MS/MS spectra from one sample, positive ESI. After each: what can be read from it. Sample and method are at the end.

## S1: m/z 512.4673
62.0603;10 <C2H8NO+>|73.0285;30 <C3H5O2+>|85.0649;7 <C5H9O+>|102.0914;22 <C5H12NO+>|123.1169;10 <C9H15+>|129.0911;8 <C7H13O2+>|311.2945;38 <C20H39O2+>|368.3522;79 <C23H46NO2+>|369.3555;11|512.4677;100 <precursor>
What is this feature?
Composition C31H62NO4+; not identified further. Class: Fatty Acyls. RT 7.9 min.

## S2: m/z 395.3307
57.0702;21 <C4H9+>|69.0700;100 <C5H9+>|81.0700;9 <C6H9+>|83.0856;33 <C6H11+>|125.1326;18 <C9H17+>|211.1483;10 <C16H19+>|251.1796;15 <C19H23+>|355.2243;27|377.3205;16 <C28H41+ loss of H2O>|395.3328;29 <precursor>
Which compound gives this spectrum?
Composition C28H43O+; not identified further. Class: Steroids and steroid derivatives. RT 7.9 min.
Ranked candidates: CC(C)C(C)C=CC(C)C1CC=C2C3=C(CCC21C)C1(C)CCC(O)CC1=CC3 as [M+H]+ 28% | Cerevisterol, CC(C)C(C)C=CC(C)C1CCC2C3=CC(O)C4(O)CC(O)CCC4(C)C3CCC21C as [M+H-2H2O]+ 3% | other 69%

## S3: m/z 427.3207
57.0702;19 <C4H9+>|69.0700;100 <C5H9+>|83.0855;30 <C6H11+>|125.1326;16 <C9H17+>|191.1068;24 <C12H15O2+>|227.1431;24 <C16H19O+>|285.1850;46 <C19H25O2+>|326.2688;13|409.3105;20 <C28H41O2+ loss of H2O>|427.3228;17 <precursor>
Which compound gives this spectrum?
Composition C28H43O3+; not identified further. RT 7.9 min.

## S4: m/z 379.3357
57.0702;20 <C4H9+>|69.0700;100 <C5H9+>|81.0699;11 <C6H9+>|83.0855;30 <C6H11+>|95.0856;10 <C7H11+>|125.1325;17 <C9H17+>|145.1012;17 <C11H13+>|159.1169;17 <C12H15+>|253.1951;10 <C19H25+>|379.3359;22 <precursor>
Which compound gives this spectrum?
Composition C28H43+; not identified further. Class: Steroids and steroid derivatives. RT 7.9 min.
Ranked candidates: Ergosterol, CC(C)C(C)C=CC(C)C1CCC2C3=CC=C4CC(O)CCC4(C)C3CCC21C as [M+H-H2O]+ 26% | CC(C)C(C)C=CC(C)C1CCC2C3C(O)C=C4CC(O)CCC4(C)C3CCC12C as [M+H-2H2O]+ 8% | CC1=C(C=CC2=CCCC3(C)C2CCC3C(C)C=CC(C)C(C)C)CC(O)CC1 as [M+H-H2O]+ 4% | ergosta-7,22-diene-3beta,6beta-diol, CC(C)C(C)C=CC(C)C1CCC2C3=CC(O)C4CC(O)CCC4(C)C3CCC21C as [M+H-2H2O]+ 3% | other 59%

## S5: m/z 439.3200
69.0700;34 <C5H9+>|81.0700;17 <C6H9+>|85.0648;71 <C5H9O+>|95.0856;17 <C7H11+>|99.0805;42 <C6H11O+>|113.0598;31 <C6H9O2+>|123.1169;14 <C9H15+>|139.1119;21 <C9H15O+>|173.0962;14 <C12H13O+>|439.3217;100 <precursor>
Annotation?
Composition C29H43O3+; not identified further. RT 8.0 min.

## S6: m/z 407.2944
81.0700;8 <C6H9+>|99.0805;27 <C6H11O+>|123.1169;9 <C9H15+>|135.1170;8 <C10H15+>|139.1119;9 <C9H15O+>|195.1170;8 <C15H15+>|213.1275;15 <C15H17O+>|267.1745;23 <C19H23O+>|284.1773;7 <C19H24O2+•>|407.2939;100 <precursor>
What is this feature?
Composition C28H39O2+; not identified further. RT 8.0 min.

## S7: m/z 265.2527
69.0700;31 <C5H9+>|81.0700;27 <C6H9+>|83.0855;35 <C6H11+>|95.0856;33 <C7H11+>|97.1012;31 <C7H13+>|109.1012;20 <C8H13+>|121.1012;22 <C9H13+>|135.1169;23 <C10H15+>|247.2422;28 <C18H31+ loss of H2O>|265.2527;100 <precursor>
Best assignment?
Composition C18H33O+; not identified further. Possibly formed in the source. RT 8.0 min.

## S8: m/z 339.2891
55.0546;14 <C4H7+>|57.0702;14 <C4H9+>|67.0544;15 <C5H7+>|69.0700;30 <C5H9+>|81.0700;20 <C6H9+>|83.0856;27 <C6H11+>|95.0856;24 <C7H11+>|97.1012;19 <C7H13+>|121.1013;15 <C9H13+>|339.2893;100 <precursor>
Annotation?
Composition C21H39O3+; not identified further. Class: Glycerolipids. Possibly formed in the source. RT 8.0 min.

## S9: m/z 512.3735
57.0702;24 <C4H9+>|69.0701;100 <C5H9+>|83.0856;34 <C6H11+>|125.1327;34 <C9H17+>|145.1013;17 <C11H13+>|159.1170;20 <C12H15+>|253.1952;16 <C19H25+>|311.2948;19 <C20H39O2+>|368.3522;44|379.3359;46 <C28H43+>
What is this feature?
Tentative composition C32H50NO4+. RT 8.0 min.

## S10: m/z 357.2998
69.0700;76 <C5H9+>|81.0699;72 <C6H9+>|83.0856;75 <C6H11+>|95.0856;95 <C7H11+>|97.1012;63 <C7H13+>|121.1012;100 <C9H13+>|135.1169;84 <C10H15+>|247.2422;87 <C18H31+>|265.2527;100 <C18H33O+ loss of C3H8O3>|339.2891;91 <C21H39O3+ loss of H2O>
What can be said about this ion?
C21H40O4, seen as [M+H]+: MG 18:1. Compound class: monoacylglycerol. RT 8.0 min.

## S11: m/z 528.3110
95.0856;20 <C7H11+>|107.0492;79 <C7H7O+>|109.1012;36 <C8H13+>|123.1168;23 <C9H15+>|135.1169;30 <C10H15+>|335.2368;57 <C24H31O+>|352.1543;20 <C21H22NO4+>|377.2472;22 <C26H33O2+>|404.1853;29 <C25H26NO4+>|528.3109;100 <precursor>
Annotation?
Composition C34H42NO4+; not identified further. RT 8.0 min.
Ranked candidates for C34H41NO4 [M+H]+: Phomapyrrolidone B, CC1=CC2(C)C(=C(C)C3C4CC(C)CC(C)C4C4Oc5ccc(cc5)CC5C(O)=NC(=O)C5C(=O)C2C43)C1C 9% | CC1=CC2(C)C(=C(C)C3C4CC(C)CC(C)C4C4Oc5ccc(cc5)CC5(O)C=C(C(=O)C2C43)C(O)=N5)C1C 8% | C=CC(C)=CC1(C)C=C(C)C2C3CC(C)CC(C)C3C3Oc4ccc(cc4)CC4C(=O)NC(=O)C4C(=O)C1C32 5% | other 78%

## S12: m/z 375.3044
57.0702;4 <C4H9+>|69.0700;28 <C5H9+>|81.0699;5 <C6H9+>|83.0856;7 <C6H11+>|102.0914;5|157.1011;5 <C12H13+>|249.1638;21 <C19H21+>|250.1709;13 <C19H22+•>|251.1789;8 <C19H23+>|375.3040;100 <precursor>
Which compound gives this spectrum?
Composition C28H39+; not identified further. RT 8.0 min.

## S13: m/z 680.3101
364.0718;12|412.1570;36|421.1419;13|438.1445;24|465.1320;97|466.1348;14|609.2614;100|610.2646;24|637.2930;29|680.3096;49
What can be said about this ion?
No confident match or formula. RT 8.1 min.

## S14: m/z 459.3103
69.0700;39 <C5H9+>|83.0855;15 <C6H11+>|125.1325;11 <C9H17+>|149.1325;39 <C11H17+>|191.1068;19 <C12H15O2+>|219.2108;11 <C16H27+>|315.2317;100 <C21H31O2+>|316.2351;13|333.2422;13 <C21H33O3+>|459.3042;11
Annotation?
Composition C28H43O5+; not identified further. RT 8.1 min.

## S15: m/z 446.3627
57.0702;21 <C4H9+>|69.0700;100 <C5H9+>|81.0700;11 <C6H9+>|83.0855;33 <C6H11+>|125.1326;27 <C9H17+>|133.1013;12 <C10H13+>|283.2419;13 <C21H31+>|383.3310;14 <C27H43O+ loss of CH5NO2>|393.3153;17 <C28H41O+ loss of 2 H2O + NH3>|411.3268;26 <C28H43O2+ loss of H2O + NH3>
What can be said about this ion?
Likely formula C28H44O3 ([M+NH4]+, ion C28H48NO3+). RT 8.1 min.
Ranked candidates for C28H44O3 [M+NH4]+: Ergosterol peroxide, CC(C)C(C)C=CC(C)C1CCC2C1(C)CCC1C23C=CC2(CC(O)CCC12C)OO3 30% | other 70%

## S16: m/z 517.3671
59.0607;20 <C2H7N2+>|72.0445;14 <C3H6NO+>|131.0639;13 <C5H11N2S+>|132.0478;19 <C5H10NOS+>|149.0744;80 <C5H13N2OS+>|239.2368;16 <C16H31O+>|261.1267;15|310.2740;70 <C19H36NO2+>|387.3039;100 <C21H43N2O2S+>|499.3567;50 <C27H51N2O4S+ loss of H2O>
Identity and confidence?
Likely formula C27H52N2O5S ([M+H]+, ion C27H53N2O5S+). Class: Fatty Acyls. RT 8.1 min.
Ranked candidates for C27H52N2O5S [M+H]+: CCCCCCCCCCCCCCCC(=O)SCCNC(=O)CCNC(=O)C(O)C(C)(C)CO (in silico) 14% | CC(C)CCCCCCCCCCCCC(=O)SCCNC(=O)CCNC(=O)C(O)C(C)(C)CO (in silico) 3% | other 83%

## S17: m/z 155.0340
58.0654;5|109.0285;29 <C6H5O2+ loss of CH2O2>|113.0167;8|114.0167;5|114.0914;27|127.0390;54 <C6H7O3+ loss of CO>|137.0234;100 <C7H5O3+ loss of H2O>|138.0269;6|155.0340;10 <precursor>
Identity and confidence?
Likely formula C7H6O4 ([M+H]+, ion C7H7O4+). RT 8.1 min.
Ranked candidates for C7H6O4 [M+H]+: Xylaric acid, O=C(O)Cc1coccc1=O 8% | 2,3-Dihydroxybenzoic acid, O=C(O)c1cccc(O)c1O 5% | 3,7-Dihydroxytropolone, O=c1c(O)cccc(O)c1O 3% | other 84%

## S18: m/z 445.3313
57.0702;19 <C4H9+>|69.0700;100 <C5H9+>|81.0699;9 <C6H9+>|83.0855;30 <C6H11+>|125.1325;19 <C9H17+>|189.0910;13 <C12H13O2+>|285.1849;19 <C19H25O2+>|409.3107;22 <C28H41O2+ loss of 2 H2O>|427.3231;9|445.3323;20 <precursor>
Which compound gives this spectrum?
Likely formula C28H44O4 ([M+H]+, ion C28H45O4+). RT 8.1 min.
Ranked candidates for C28H44O4 [M+H]+: 3beta,5alpha,9alpha-trihydroxyergosta-7,22-dien-6-one, CC(C)C(C)C=CC(C)C1CCC2C3=CC(=O)C4(O)CC(O)CCC4(C)C3(O)CCC21C 32% | CC(C)C(C)C=CC(C)C1CCC2C1(C)CCC1C23OOC2(C=C3O)CC(O)CCC12C 7% | 5,9-Epidioxy-3-hydroxyergost-7-en-6-one, CC(C)C(C)CCC(C)C1CCC2C3=CC(=O)C45CC(O)CCC4(C)C3(CCC21C)OO5 4% | CC(C)C(C)C=CC(C)C1CCC2C1(C)CCC1C23OOC2(CC(O)CCC12C)C1OC13 3% | other 54%

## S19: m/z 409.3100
69.0700;11 <C5H9+>|71.0492;100 <C4H7O+>|81.0699;6 <C6H9+>|83.0855;5 <C6H11+>|95.0855;5 <C7H11+>|123.1168;11 <C9H15+>|211.1482;21 <C16H19+>|269.1900;26 <C19H25O+>|391.2991;5 <C28H39O+ loss of H2O>|409.3100;85 <precursor>
Identity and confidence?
Composition C28H41O2+; not identified further. Class: Steroids and steroid derivatives. Possibly formed in the source. RT 8.1 min.

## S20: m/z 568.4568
81.0699;13 <C6H9+>|84.0808;6 <C5H10N+>|102.0914;31 <C5H12NO+>|123.1168;39 <C9H15+>|311.2944;45 <C20H39O2+>|312.2977;5|368.3521;100 <C23H46NO2+>|369.3553;13|394.3675;4 <C25H48NO2+>|568.4563;62 <precursor>
Annotation?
Likely formula C33H61NO6 ([M+H]+, ion C33H62NO6+). Class: Fatty Acyls. RT 8.2 min.
Ranked candidates for C33H61NO6 [M+H]+: CCCCCCCCCCCCCCCCCC(=O)OCCN1C(C)(C)CC(OC(=O)CCC(=O)O)CC1(C)C (in silico) 22% | other 78%

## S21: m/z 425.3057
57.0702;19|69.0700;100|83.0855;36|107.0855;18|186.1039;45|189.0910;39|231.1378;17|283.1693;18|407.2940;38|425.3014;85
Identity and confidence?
Unknown. RT 8.2 min.

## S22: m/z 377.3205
57.0702;20 <C4H9+>|69.0701;100 <C5H9+>|81.0700;17 <C6H9+>|83.0856;31 <C6H11+>|125.1327;14 <C9H17+>|251.1795;20 <C19H23+>|252.1868;14 <C19H24+•>|253.1949;14 <C19H25+>|293.2266;12 <C22H29+ loss of C6H12>|377.3203;63 <precursor>
Annotation?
Composition C28H41+; not identified further. Class: Steroids and steroid derivatives. RT 8.2 min.

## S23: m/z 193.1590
93.0700;11 <C7H9+>|107.0856;16 <C8H11+ loss of C5H10O>|109.0649;39 <C7H9O+ loss of C6H12>|119.0857;13 <C9H11+ loss of C4H10O>|123.1170;14 <C9H15+ loss of C4H6O>|133.1013;14 <C10H13+ loss of C3H8O>|135.1170;25 <C10H15+ loss of C3H6O>|137.0963;12 <C9H13O+ loss of C4H8>|175.1483;41 <C13H19+ loss of H2O>|193.1590;100 <precursor>
Identity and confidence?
Composition C13H21O+; not identified further. RT 8.2 min.
Ranked candidates for C13H20O [M+H]+: Ionone, CC(=O)C=CC1C(C)=CCCC1(C)C 39% | pseudoionone, CC(=O)C=CC=C(C)CCC=C(C)C 10% | 7-methyl-4-propan-2-yl-1,3,3a,4,5,7a-hexahydroinden-2-one, CC1=CCC(C(C)C)C2CC(=O)CC12 4% | other 47%

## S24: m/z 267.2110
69.0700;10 <C5H9+>|105.0700;9 <C8H9+>|109.1013;8 <C8H13+>|119.0856;21 <C9H11+>|133.1013;8 <C10H13+>|145.1013;11 <C11H13+>|185.1326;22 <C14H17+ loss of C6H10>|197.1326;17 <C15H17+ loss of C5H10>|211.1482;26 <C16H19+ loss of C4H8>|267.2108;100 <precursor>
What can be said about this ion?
Composition C20H27+; not identified further. RT 8.2 min.

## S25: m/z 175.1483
69.0700;6 <C5H9+>|81.0700;3 <C6H9+ loss of C7H10>|95.0856;2 <C7H11+ loss of C6H8>|105.0700;8 <C8H9+ loss of C5H10>|107.0856;3 <C8H11+ loss of C5H8>|119.0856;27 <C9H11+ loss of C4H8>|133.1013;21 <C10H13+ loss of C3H6>|147.0806;2|147.1169;9 <C11H15+ loss of C2H4>|175.1482;100 <precursor>
What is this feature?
Composition C13H19+; not identified further. RT 8.2 min.
Ranked candidates for C13H20O [M+H-H2O]+: 2,5,5-trimethyl-1,3,6,7-tetrahydronaphthalen-2-ol, CC1(O)CC=C2C(=CCCC2(C)C)C1 12% | CC1=CC2=CC(O)CC(C)(C)C2CC1 (in silico) 3% | other 85%

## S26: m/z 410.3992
55.0546;15 <C4H7+>|62.0603;100 <C2H8NO+>|69.0700;19 <C5H9+>|71.0493;12 <C4H7O+>|83.0856;23 <C6H11+>|311.2945;83 <C20H39O2+ loss of C6H13N>|312.2979;11|328.3211;65 <C20H42NO2+ loss of C6H10>|329.3244;9|410.3995;88 <precursor>
Identity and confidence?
[M+H]+ of NAE 24:1, C26H51NO2 (rule-based lipid annotation). RT 8.3 min.

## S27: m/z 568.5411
113.0962;4 <C7H13O+>|123.1168;3|170.1540;100 <C10H20NO+>|171.1575;5|311.2946;3|368.3522;8 <C23H46NO2+>|382.3680;5 <C24H48NO2+>|568.5407;93 <precursor>
Best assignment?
C34H70N3O3+ fits the precursor and fragments; [M+H]+ of C34H69N3O3. Structure not assigned. RT 8.3 min.

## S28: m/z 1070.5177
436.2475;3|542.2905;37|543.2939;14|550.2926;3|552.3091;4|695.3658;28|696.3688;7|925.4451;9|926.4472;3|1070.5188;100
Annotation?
No annotation. RT 8.3 min.

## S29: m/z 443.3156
57.0702;18 <C4H9+>|60.0447;40|69.0700;92 <C5H9+>|81.0700;26 <C6H9+>|83.0856;39 <C6H11+>|95.0856;17 <C7H11+>|186.1855;17|300.2897;21|425.3095;16|443.3160;100 <precursor>
Annotation?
Composition C28H43O4+; not identified further. RT 8.4 min.

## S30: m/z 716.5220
57.0702;3|95.0855;3|282.2792;16 <C18H36NO+>|306.2791;100 <C20H36NO+>|307.2824;13|313.2736;29 <C19H37O3+>|314.2771;3|337.2737;4 <C21H37O3+>
Which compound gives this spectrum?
Composition C39H75NO8P+; not identified further. Class: Glycerophospholipids. RT 8.4 min.

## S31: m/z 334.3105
67.0544;52 <C5H7+>|81.0700;94 <C6H9+>|95.0856;100 <C7H11+>|109.1013;76 <C8H13+>|121.1012;32 <C9H13+>|123.1169;49 <C9H15+>|135.1169;29 <C10H15+>|257.0809;39|317.2838;100 <C22H37O+ loss of NH3>|334.3105;73 <precursor>
Which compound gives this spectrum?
Composition C22H40NO+; not identified further. RT 8.4 min.

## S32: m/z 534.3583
55.0546;14 <C4H7+>|69.0700;12 <C5H9+>|97.1012;36 <C7H13+>|107.0492;100 <C7H7O+>|109.1012;12 <C8H13+>|168.1019;87 <C9H14NO2+>|187.1483;11 <C14H19+>|283.2415;20 <C21H31+>|329.0887;30|367.2625;11 <C25H35O2+>
What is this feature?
Formula only (level 4): ion C34H48NO4+; adduct uncertain. RT 8.4 min.

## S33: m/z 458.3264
69.0700;26 <C5H9+>|83.0855;9 <C6H11+>|95.0856;7 <C7H11+>|109.0649;13 <C7H9O+>|125.1325;8 <C9H17+>|149.1325;25 <C11H17+>|191.1067;12 <C12H15O2+>|219.2108;7 <C16H27+>|315.2317;100 <C21H31O2+>|316.2351;14
Identity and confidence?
Composition C28H44NO4+; not identified further. RT 8.5 min.

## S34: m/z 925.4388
71.0856;19 <C5H11+>|81.0335;4 <C5H5O+>|85.0284;15 <C4H5O2+>|97.0284;3 <C5H5O2+>|99.0804;22 <C6H11O+>|109.0285;10 <C6H5O2+>|127.0390;10 <C6H7O3+>|809.3548;7 <C38H58NaO17+>|865.4157;8|925.4389;100 <precursor>
Identity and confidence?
Likely formula C44H70O19 ([M+Na]+, ion C44H70NaO19+). RT 8.5 min.

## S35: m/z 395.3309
57.0702;19 <C4H9+>|69.0700;100 <C5H9+>|81.0699;8 <C6H9+>|83.0855;30 <C6H11+>|125.1325;17 <C9H17+>|211.1481;10 <C16H19+>|251.1794;13 <C19H23+>|311.2367;8 <C22H31O+ loss of C6H12>|377.3200;13 <C28H41+ loss of H2O>|395.3307;30 <precursor>
What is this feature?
Composition C28H43O+; not identified further. Class: Steroids and steroid derivatives. RT 8.5 min.

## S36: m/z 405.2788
57.0702;13 <C4H9+>|69.0700;59 <C5H9+>|83.0855;19 <C6H11+>|223.1118;12 <C16H15O+>|237.1274;20 <C17H17O+>|263.1430;16 <C19H19O+>|277.1587;22 <C20H21O+>|280.1456;23 <C19H20O2+•>|281.1528;15 <C19H21O2+>|405.2787;100 <precursor>
Best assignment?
Tentative composition C28H37O2+. RT 8.5 min.

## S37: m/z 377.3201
57.0702;24 <C4H9+>|69.0700;100 <C5H9+>|81.0700;19 <C6H9+>|83.0856;29 <C6H11+>|125.1326;13 <C9H17+>|157.1012;18 <C12H13+>|251.1793;22 <C19H23+>|252.1864;13 <C19H24+•>|253.1950;13 <C19H25+>|377.3201;77 <precursor>
Which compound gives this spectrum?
Composition C28H41+; not identified further. Class: Steroids and steroid derivatives. RT 8.5 min.

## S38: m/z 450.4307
69.0700;3|84.0808;5 <C5H10N+>|102.0914;26 <C5H12NO+>|311.2944;29 <C20H39O2+>|312.2979;4|368.3520;100 <C23H46NO2+ loss of C6H10>|369.3553;16|409.3099;3|450.4305;13 <precursor>
Annotation?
Composition C29H56NO2+; not identified further. RT 8.6 min.

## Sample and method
Organism or sample type: Alternaria
Mass spectrometer: Q Exactive
Extract: ethyl acetate
Material: fungal culture extract
Time: 3 weeks
Method: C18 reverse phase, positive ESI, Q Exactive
Title: Chemical and Genetic Fungal Diversity
Keywords: LCMS, ALTERNARIA
Accession: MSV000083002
